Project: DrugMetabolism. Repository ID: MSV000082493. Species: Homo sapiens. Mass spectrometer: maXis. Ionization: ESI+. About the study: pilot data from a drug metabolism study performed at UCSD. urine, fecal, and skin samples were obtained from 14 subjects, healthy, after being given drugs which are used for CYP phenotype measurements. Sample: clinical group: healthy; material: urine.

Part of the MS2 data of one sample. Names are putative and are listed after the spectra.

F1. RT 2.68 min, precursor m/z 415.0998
peak_mz=84.0739; y=7 / peak_mz=135.0227; y=6 / peak_mz=160.0322; y=6 / peak_mz=167.0859; y=5; ann=C13H11+ / peak_mz=171.0796; y=10; ann=C12H11O+ / peak_mz=172.0796; y=5 / peak_mz=173.0840; y=6 / peak_mz=180.0686; y=7 / peak_mz=181.0088; y=6; ann=C6H6NaO5+ / peak_mz=184.0426; y=6 / peak_mz=206.1232; y=7 / peak_mz=219.1383; y=5 / peak_mz=221.0827; y=10 / peak_mz=239.0678; y=100; ann=C13H12NaO3+ (loss of C6H8O6) / peak_mz=239.1268; y=5 / peak_mz=240.0720; y=11 / peak_mz=241.1420; y=5 / peak_mz=336.0982; y=6 / peak_mz=344.0959; y=6 / peak_mz=373.0287; y=14 / peak_mz=375.2032; y=6 / peak_mz=378.9264; y=6 / peak_mz=397.0881; y=46; ann=C19H18NaO8+ (loss of H2O) / peak_mz=398.0918; y=9 / peak_mz=412.1742; y=6 / peak_mz=413.1633; y=5 / peak_mz=413.2571; y=6 / peak_mz=415.1038; y=32
F2. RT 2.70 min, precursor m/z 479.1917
peak_mz=107.0460; y=10 / peak_mz=133.0450; y=6 / peak_mz=133.0608; y=12 / peak_mz=135.0762; y=9 / peak_mz=145.1039; y=4 / peak_mz=147.0796; y=8; ann=C10H11O+ / peak_mz=159.0273; y=11; ann=C6H7O5+ / peak_mz=159.0782; y=10; ann=C11H11O+ / peak_mz=173.0928; y=9 / peak_mz=203.1509; y=4 / peak_mz=204.0716; y=4 / peak_mz=259.1473; y=4 / peak_mz=267.1371; y=100; ann=C18H19O2+ / peak_mz=268.1413; y=39 / peak_mz=282.1277; y=8 / peak_mz=283.1812; y=5 / peak_mz=285.1464; y=43; ann=C18H21O3+ (loss of C6H10O7) / peak_mz=286.1501; y=6 / peak_mz=291.1290; y=4 / peak_mz=292.0415; y=4 / peak_mz=300.1394; y=4 / peak_mz=301.1408; y=7; ann=C18H21O4+ (loss of C6H10O6) / peak_mz=303.1368; y=4 / peak_mz=308.0894; y=3 / peak_mz=323.0356; y=3 / peak_mz=386.1047; y=4 / peak_mz=389.0140; y=4 / peak_mz=393.0733; y=3
F3. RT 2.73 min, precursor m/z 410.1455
peak_mz=131.0440; y=10 / peak_mz=132.0491; y=3 / peak_mz=141.0152; y=5 / peak_mz=159.0253; y=2 / peak_mz=171.0797; y=100; ann=C12H11O+ / peak_mz=172.0825; y=12 / peak_mz=206.0806; y=6; ann=C11H12NO3+ / peak_mz=211.0753; y=12; ann=C14H11O2+ (loss of C5H13NO7) / peak_mz=213.0872; y=12 / peak_mz=214.1002; y=2 / peak_mz=217.0836; y=6; ann=C13H13O3+ (loss of C6H11NO6) / peak_mz=235.1654; y=7 / peak_mz=239.0676; y=4 / peak_mz=241.0854; y=2 / peak_mz=265.0874; y=5; ann=C17H13O3+ (loss of C2H11NO6) / peak_mz=266.0922; y=3 / peak_mz=282.0813; y=2 / peak_mz=283.1055; y=6 / peak_mz=293.0894; y=4 / peak_mz=295.0958; y=4 / peak_mz=311.0927; y=7; ann=C18H15O5+ (loss of CH9NO4) / peak_mz=333.0739; y=3 / peak_mz=339.0915; y=4 / peak_mz=357.0966; y=4 / peak_mz=375.0582; y=2 / peak_mz=375.1070; y=46; ann=C19H19O8+ (loss of H2O + NH3) / peak_mz=376.1149; y=8 / peak_mz=389.0565; y=3

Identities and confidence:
F1 (415.0998): Likely formula C19H20O9 ([M+Na]+, ion C19H20NaO9+). Another ion of the same compound would help confirm this.
F2 (479.1917): Likely formula C24H30O10 ([M+H]+, ion C24H31O10+).
Structure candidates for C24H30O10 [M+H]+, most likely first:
- Enterodiol glucuronide, O=C(O)C1OC(Oc2cccc(CC(CO)C(CO)Cc3cccc(O)c3)c2)C(O)C(O)C1O: 15%
- other: 85%
F3 (410.1455): Likely formula C19H20O9 ([M+NH4]+, ion C19H24NO9+).
